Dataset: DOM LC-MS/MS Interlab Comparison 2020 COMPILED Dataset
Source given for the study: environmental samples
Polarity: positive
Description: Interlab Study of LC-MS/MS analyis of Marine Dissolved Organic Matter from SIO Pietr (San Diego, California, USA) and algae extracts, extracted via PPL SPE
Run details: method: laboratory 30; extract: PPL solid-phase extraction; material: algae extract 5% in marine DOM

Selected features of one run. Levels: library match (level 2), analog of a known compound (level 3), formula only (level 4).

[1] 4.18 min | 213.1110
213.110: 20 "C11H17O4+ precursor" | 195.101: 25 "C11H15O3+ (H2O lost)" | 177.090: 100 "C11H13O2+ (2 H2O lost)" | 167.106: 9 "C10H15O2+ (CH2O2 lost)" |
159.080: 19 "C11H11O+ (3 H2O lost)" | 153.090: 3 | 149.095: 29 "C10H13O+ (CH2O2 + H2O lost)" | 135.080: 6 "C9H11O+ (C2H6O3 lost)" |
131.085: 13 "C10H11+ (CH6O4 lost)" | 121.100: 4 | 117.069: 9 "C9H9+ (C2H8O4 lost)" | 107.085: 16 "C8H11+" |
95.049: 13 "C6H7O+" | 93.069: 4 "C7H9+" | 83.049: 4
Result: Ion formula C11H17O4+; adduct and structure open.

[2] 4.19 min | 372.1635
355.137: 62 "C17H23O8+ (NH3 lost)" | 354.191: 22 | 341.122: 14 "C16H21O8+ (CH5N lost)" | 337.163: 18 |
337.126: 100 "C17H21O7+ (H2O + NH3 lost)" | 323.110: 36 "C16H19O7+ (CH7NO lost)" | 319.153: 16 | 319.116: 37 "C17H19O6+ (2 H2O + NH3 lost)" |
309.132: 36 "C16H21O6+ (CH5NO2 lost)" | 305.100: 21 "C16H17O6+ (CH9NO2 lost)" | 295.117: 16 "C15H19O6+ (C2H7NO2 lost)" | 291.121: 37 "C16H19O5+ (CH7NO3 lost)" |
277.106: 43 "C15H17O5+ (C2H9NO3 lost)" | 273.111: 21 "C16H17O4+ (CH9NO4 lost)" | 259.095: 24 "C15H15O4+" | 249.111: 15 "C14H17O4+" |
245.116: 15 "C15H17O3+" | 233.115: 18 "C14H17O3+" | 231.100: 21 "C14H15O3+" | 203.106: 19 "C13H15O2+" |
101.059: 15 "C5H9O2+" | 88.039: 23
Result: Ion formula C17H26NO8+; adduct and structure open.

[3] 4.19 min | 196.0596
196.059: 60 "C9H10NO4+ precursor" | 182.044: 82 "C8H8NO4+ (CH2 lost)" | 178.122: 42 | 154.122: 4 |
140.033: 100 "C6H6NO3+ (C3H4O lost)" | 136.075: 4 | 136.039: 4 | 122.023: 23 "C6H4NO2+ (C3H6O2 lost)" |
110.096: 17 | 110.060: 3 | 107.049: 3 | 96.044: 3
Result: Likely formula C9H9NO4 ([M+H]+, ion C9H10NO4+).
Chance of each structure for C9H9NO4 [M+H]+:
- 0.37 COC(=O)c1cccc(C(=O)OC)n1
- 0.63 other

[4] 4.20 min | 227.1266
209.116: 45 "C12H17O3+ (H2O lost)" | 195.064: 8 | 191.106: 100 "C12H15O2+ (2 H2O lost)" | 173.095: 20 "C12H13O+ (3 H2O lost)" |
167.106: 6 "C10H15O2+ (C2H4O2 lost)" | 167.069: 18 "C9H11O3+ (C3H8O lost)" | 163.111: 15 "C11H15O+ (CH2O2 + H2O lost)" | 149.095: 72 "C10H13O+ (C2H6O3 lost)" |
149.059: 7 "C9H9O2+ (C3H10O2 lost)" | 145.100: 18 "C11H13+ (CH6O4 lost)" | 133.064: 16 "C9H9O+ (C3H10O3 lost)" | 131.085: 16 "C10H11+ (C2H8O4 lost)" |
123.080: 10 "C8H11O+" | 121.100: 11 "C9H13+" | 121.064: 7 "C8H9O+" | 119.085: 7 "C9H11+" |
109.064: 12 "C7H9O+" | 107.085: 12 "C8H11+" | 105.069: 9 "C8H9+" | 99.044: 72 "C5H7O2+" |
95.049: 54 "C6H7O+" | 71.049: 8 "C4H7O+"
Result: Likely formula C12H18O4 ([M+H]+, ion C12H19O4+).

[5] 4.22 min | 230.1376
213.111: 81 "C11H17O4+ (NH3 lost)" | 195.101: 100 "C11H15O3+ (H2O + NH3 lost)" | 184.104: 3 | 180.073: 3 |
177.090: 74 "C11H13O2+ (2 H2O + NH3 lost)" | 167.106: 10 "C10H15O2+ (CH5NO2 lost)" | 159.080: 6 "C11H11O+ (H9NO3 lost)" | 149.095: 18 "C10H13O+ (CH7NO3 lost)" |
135.080: 3 "C9H11O+ (C2H9NO3 lost)" | 131.085: 5 "C10H11+ (CH9NO4 lost)" | 110.068: 6 | 109.064: 5 "C7H9O+" |
107.085: 6 "C8H11+" | 95.048: 4 "C6H7O+"
Result: Level 3: related to the [M+NH4]+ ion of Isolactarorufin, CC1(C)CC2C(C1)C(C)(O)C13CC1(COC3=O)C2O, with -C4H6 (-54.0470 Da). So [M+NH4]+ of C11H16O4. The formula is firmer than the structure.

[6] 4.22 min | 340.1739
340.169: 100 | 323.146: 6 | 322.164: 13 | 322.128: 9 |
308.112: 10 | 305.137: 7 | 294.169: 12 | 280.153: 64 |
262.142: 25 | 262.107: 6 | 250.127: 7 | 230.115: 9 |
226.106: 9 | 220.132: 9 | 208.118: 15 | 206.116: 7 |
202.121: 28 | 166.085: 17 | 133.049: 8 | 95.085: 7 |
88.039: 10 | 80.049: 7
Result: Not annotated.

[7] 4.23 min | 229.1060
211.095: 20 "C11H15O4+ (H2O lost)" | 197.081: 6 "C10H13O4+ (CH4O lost)" | 183.101: 44 "C10H15O3+ (CH2O2 lost)" | 179.069: 48 "C10H11O3+ (CH6O2 lost)" |
169.085: 19 "C9H13O3+ (C2H4O2 lost)" | 169.075: 4 | 165.090: 6 "C10H13O2+ (CH2O2 + H2O lost)" | 155.070: 10 "C8H11O3+ (C3H6O2 lost)" |
151.075: 29 "C9H11O2+ (C2H6O3 lost)" | 141.090: 13 "C8H13O2+ (C3H4O3 lost)" | 137.059: 37 "C8H9O2+ (C3H8O3 lost)" | 133.064: 3 |
127.075: 3 | 123.080: 10 "C8H11O+" | 115.038: 12 "C5H7O3+" | 109.064: 100 "C7H9O+" |
107.085: 7 "C8H11+" | 105.069: 24 "C8H9+" | 99.044: 6 "C5H7O2+" | 91.054: 5 "C7H7+" |
81.069: 6 "C6H9+"
Result: Ion formula C11H17O5+; adduct and structure open.

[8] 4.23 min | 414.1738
414.170: 29 "C19H28NO9+ precursor" | 397.148: 56 "C19H25O9+ (NH3 lost)" | 382.146: 16 | 379.175: 15 |
379.137: 100 "C19H23O8+ (H2O + NH3 lost)" | 379.098: 14 | 365.122: 23 | 361.164: 17 |
361.126: 56 "C19H21O7+ (2 H2O + NH3 lost)" | 351.143: 40 "C18H23O7+ (CH5NO2 lost)" | 347.112: 26 "C18H19O7+ (CH9NO2 lost)" | 337.127: 21 "C17H21O7+ (C2H7NO2 lost)" |
333.131: 42 "C18H21O6+ (CH7NO3 lost)" | 329.100: 19 "C18H17O6+ (CH11NO3 lost)" | 319.116: 32 "C17H19O6+ (C2H9NO3 lost)" | 315.121: 27 "C18H19O5+ (CH9NO4 lost)" |
301.105: 31 "C17H17O5+" | 287.126: 19 "C17H19O4+" | 287.090: 14 "C16H15O5+" | 273.110: 21 "C16H17O4+" |
259.095: 19 | 255.100: 23 "C16H15O3+"
Result: Likely formula C19H24O9 ([M+NH4]+, ion C19H28NO9+).

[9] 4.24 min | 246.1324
229.106: 33 "C11H17O5+ (NH3 lost)" | 214.106: 14 "C10H16NO4+ (CH4O lost)" | 211.095: 25 "C11H15O4+ (H2O + NH3 lost)" | 197.080: 24 "C10H13O4+ (CH7NO lost)" |
183.101: 22 "C10H15O3+ (CH5NO2 lost)" | 179.069: 27 "C10H11O3+ (CH9NO2 lost)" | 173.116: 10 "C9H17O3+ (C2H3NO2 lost)" | 172.132: 9 "C9H18NO2+ (C2H2O3 lost)" |
169.085: 16 "C9H13O3+ (C2H7NO2 lost)" | 151.075: 19 "C9H11O2+ (C2H9NO3 lost)" | 147.120: 58 | 146.117: 44 "C7H16NO2+" |
137.059: 8 "C8H9O2+" | 115.038: 52 "C5H7O3+" | 109.101: 10 "C8H13+" | 109.064: 23 "C7H9O+" |
105.069: 8 "C8H9+" | 99.043: 18 "C5H7O2+" | 87.099: 16 | 86.096: 24 "C5H12N+" |
73.084: 48 | 72.080: 100 "C4H10N+"
Result: Ion formula C11H20NO5+; adduct and structure open.

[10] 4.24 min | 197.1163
197.116: 84 "C11H17O3+ precursor" | 179.106: 100 "C11H15O2+ (H2O lost)" | 166.085: 43 | 165.054: 13 |
161.095: 28 "C11H13O+ (2 H2O lost)" | 151.111: 7 "C10H15O+ (CH2O2 lost)" | 151.075: 6 "C9H11O2+ (C2H6O lost)" | 138.091: 11 |
137.095: 7 "C9H13O+ (C2H4O2 lost)" | 137.059: 14 "C8H9O2+ (C3H8O lost)" | 135.116: 49 "C10H15+ (CH2O3 lost)" | 133.100: 30 "C10H13+ (CH2O2 + H2O lost)" |
123.080: 4 "C8H11O+ (C3H6O2 lost)" | 121.064: 5 "C8H9O+ (C3H8O2 lost)" | 119.085: 5 "C9H11+ (C2H6O3 lost)" | 109.101: 4 "C8H13+ (C3H4O3 lost)" |
109.064: 7 "C7H9O+ (C4H8O2 lost)" | 107.085: 32 "C8H11+ (C3H6O3 lost)" | 105.069: 5 "C8H9+ (C3H8O3 lost)" | 95.085: 4 "C7H11+" |
95.049: 5 "C6H7O+" | 93.069: 11 "C7H9+"
Result: Loliolide, C11H16O3, [M+H]+, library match (level 2). SMILES C1C(O)CC2(C)OC(=O)C=C2C1(C)C

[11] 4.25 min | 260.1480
225.111: 45 "C12H17O4+ (H2O + NH3 lost)" | 211.095: 35 "C11H15O4+ (CH7NO lost)" | 207.101: 5 "C12H15O3+ (2 H2O + NH3 lost)" | 201.111: 8 "C10H17O4+ (C2H5NO lost)" |
193.085: 3 | 179.106: 4 "C11H15O2+ (CH7NO3 lost)" | 167.069: 66 "C9H11O3+ (C3H11NO2 lost)" | 165.090: 5 "C10H13O2+ (C2H9NO3 lost)" |
153.054: 17 | 151.075: 100 "C9H11O2+" | 143.070: 5 "C7H11O3+" | 111.043: 5 "C6H7O2+" |
107.049: 15 "C7H7O+" | 99.044: 65 "C5H7O2+" | 95.049: 35 "C6H7O+"
Result: Ion formula C12H22NO5+; adduct and structure open.

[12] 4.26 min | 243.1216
225.111: 7 "C12H17O4+ (H2O lost)" | 211.095: 12 "C11H15O4+ (CH4O lost)" | 207.100: 4 | 193.085: 4 |
183.100: 3 | 179.106: 6 "C11H15O2+ (CH2O2 + H2O lost)" | 167.069: 45 "C9H11O3+ (C3H8O2 lost)" | 165.090: 9 "C10H13O2+ (C2H6O3 lost)" |
153.054: 18 "C8H9O3+ (C4H10O2 lost)" | 151.075: 100 "C9H11O2+ (C3H8O3 lost)" | 111.043: 4 "C6H7O2+" | 107.049: 26 "C7H7O+" |
95.049: 37 "C6H7O+"
Result: Likely formula C12H18O5 ([M+H]+, ion C12H19O5+).
Chance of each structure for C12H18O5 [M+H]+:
- 0.09 COC(=O)C1=COC(C)C2C(C)OC(O)CC12
- 0.04 COC(=O)C1=COC(OC)C2C1CCC2(C)O
- 0.87 other
